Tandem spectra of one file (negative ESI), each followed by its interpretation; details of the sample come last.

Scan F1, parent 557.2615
59.0139 = 1000 = C2H3O2- | 61.9883 = 46
71.0138 = 81 = C3H3O2- | 73.0295 = 156 = C3H5O2-
82.0298 = 35 | 89.0245 = 35
98.0249 = 87 | 101.0246 = 103 = C4H5O3-
108.0454 = 52 | 109.0293 = 33
113.0247 = 38 | 119.0507 = 32
124.0407 = 35 | 133.0292 = 45 = C8H5O2-
152.0355 = 45 | 170.0455 = 31
196.0251 = 131 | 197.0289 = 44
249.1863 = 44 = C16H25O2- | 341.1794 = 63
342.1826 = 95 | 471.2603 = 46 = C24H39O9- loss of C3H2O3
495.2639 = 40 | 513.2710 = 727 = C26H41O10- loss of CO2
514.2731 = 43
Call: Likely formula C27H42O12 ([M-H]-, ion C27H41O12-). Estimated probability 0.93. CE 27.5.

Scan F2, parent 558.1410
65.9985 = 51 = C3NO- | 75.0088 = 854 = C2H3O3-
95.0138 = 40 = C5H3O2- | 103.0038 = 871 = C3H3O4-
120.0089 = 45 | 132.0452 = 79 = C8H6NO-
136.0042 = 73 | 145.0299 = 142 = C9H5O2-
159.0453 = 43 = C10H7O2- | 163.9994 = 86
171.0451 = 51 = C11H7O2- | 175.9989 = 43
176.0352 = 99 = C9H6NO3- | 190.9861 = 312
204.0305 = 88 = C10H6NO4- | 218.0095 = 58
240.0672 = 61 = C14H10NO3- | 242.0818 = 154 = C14H12NO3-
267.0530 = 66 | 268.0616 = 180 = C15H10NO4-
270.0773 = 218 = C15H12NO4- | 294.0419 = 50
295.0488 = 437 = C16H9NO5-• | 296.0570 = 479 = C16H10NO5-
296.0912 = 72 | 308.0930 = 591 = C18H14NO4-
336.0875 = 97 = C19H14NO5- | 352.0829 = 574 = C19H14NO6-
380.0780 = 519 = C20H14NO7- | 392.0754 = 43
412.1077 = 62 | 454.1309 = 186 = C27H20NO6-
498.1199 = 1000 = C28H20NO8- loss of C2H4O2 | 499.1237 = 48
526.1156 = 354 = C29H20NO9- loss of CH4O | 540.1286 = 44
Call: Best ion formula, uncertain: C30H24NO10-. Estimated probability 0.83. CE 27.5.

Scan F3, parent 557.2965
59.0138 = 421 = C2H3O2- | 71.0139 = 102 = C3H3O2-
73.0295 = 67 = C3H5O2- | 83.0141 = 23 = C4H3O2-
85.0296 = 40 = C4H5O2- | 87.0089 = 28 = C3H3O3-
89.0246 = 29 = C3H5O3- | 101.0245 = 91 = C4H5O3-
113.0245 = 47 = C5H5O3- | 119.0350 = 14
335.2220 = 18 | 353.2331 = 25
497.2767 = 59 | 515.2864 = 141
539.2168 = 22 | 557.2967 = 1000 = C28H45O11- (precursor)
Call: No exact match. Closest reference: a known compound, CC(=O)OC(COC1OC(CO)C(O)C(O)C1O)C1(C)C=C2CCC3C(C)(C)C(O)CCC3(C)C2CC1 ([M-H]- 525.3069), shifted by +31.9898 (+O2). So [M-H]- of C28H46O11. The formula is firmer than the structure. CE 27.5.

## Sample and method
Study organism: Scutellaria barbata
MS platform: Q Exactive
Project: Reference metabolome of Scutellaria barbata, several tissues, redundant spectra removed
